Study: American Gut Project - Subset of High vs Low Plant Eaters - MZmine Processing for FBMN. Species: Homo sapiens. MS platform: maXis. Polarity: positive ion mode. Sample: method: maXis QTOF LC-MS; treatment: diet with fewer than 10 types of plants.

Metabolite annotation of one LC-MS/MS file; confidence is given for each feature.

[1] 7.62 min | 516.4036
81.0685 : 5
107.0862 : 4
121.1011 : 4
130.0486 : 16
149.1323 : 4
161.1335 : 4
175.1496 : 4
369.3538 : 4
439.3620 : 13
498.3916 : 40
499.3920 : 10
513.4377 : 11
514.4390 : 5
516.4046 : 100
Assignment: The ion is C32H54NO4+.

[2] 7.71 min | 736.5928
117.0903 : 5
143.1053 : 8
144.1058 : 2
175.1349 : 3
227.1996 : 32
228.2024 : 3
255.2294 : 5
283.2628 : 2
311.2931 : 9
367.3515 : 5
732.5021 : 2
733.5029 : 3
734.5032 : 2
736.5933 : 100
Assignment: Unassigned.

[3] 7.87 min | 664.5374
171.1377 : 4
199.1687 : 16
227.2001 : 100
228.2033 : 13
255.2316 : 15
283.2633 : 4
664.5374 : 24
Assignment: Assigned ions: 255.2316 C16H31O2+, 227.2001 C14H27O2+, 199.1687 C12H23O2+. C36H74NO9+; most likely C36H70O9 as [M+NH4]+. No structure assigned.
Chance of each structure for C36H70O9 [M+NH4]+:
- CCCCCCCCCCCC(=O)OCCOCCOCCOCCOCCOCCOC(=O)CCCCCCCCCCC (30%)
- none of these (70%)

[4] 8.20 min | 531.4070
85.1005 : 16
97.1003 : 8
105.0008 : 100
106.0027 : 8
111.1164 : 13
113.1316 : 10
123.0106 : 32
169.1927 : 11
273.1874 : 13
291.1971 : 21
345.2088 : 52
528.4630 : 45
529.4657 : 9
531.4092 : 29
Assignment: Fragments: 345.2088 C18H33O4S+, 123.0106 C3H7O3S+, 105.0008 C3H5O2S+. [M+H]+ of C30H58O5S: CCCCCCCCCCCCOC(=O)CCSCCC(=O)OCCCCCCC(O)CCCCC, or an isomer much like it. Class: Carboxylic acids and derivatives.
Chance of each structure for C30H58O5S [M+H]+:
- Didodecyl 3,3'-sulphinylbispropionate, CCCCCCCCCCCCOC(=O)CC[S+]([O-])CCC(=O)OCCCCCCCCCCCC (21%)
- CCCCCCCCCCCCOC(=O)CCSCCC(=O)OCCCCCCC(O)CCCCC (12%)
- none of these (67%)

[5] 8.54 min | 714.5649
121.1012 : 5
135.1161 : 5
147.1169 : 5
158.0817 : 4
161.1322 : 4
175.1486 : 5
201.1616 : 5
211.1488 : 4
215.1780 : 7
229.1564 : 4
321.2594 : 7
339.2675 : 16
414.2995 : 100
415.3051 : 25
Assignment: Assigned ions: 414.2995 C26H40NO3+, 339.2675 C24H35O+, 215.1780 C16H23+. C44H76NO6+; most likely C44H75NO6 as [M+H]+. No structure assigned. Class: Steroids and steroid derivatives.
Chance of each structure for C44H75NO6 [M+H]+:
- CCCCCCCCC=CCCCCCCCC(=O)OC1CCC2(C)C(CCC3C2CC(O)C2(C)C(C(C)CCC(=O)NCC(=O)O)CCC32)C1 (in silico) (10%)
- CCCCCCCCC=CCCCCCCCC(=O)OC1CC2C(CCC3CC(O)CCC32C)C2CCC(C(C)CCC(=O)NCC(=O)O)C12C (in silico) (3%)
- none of these (87%)
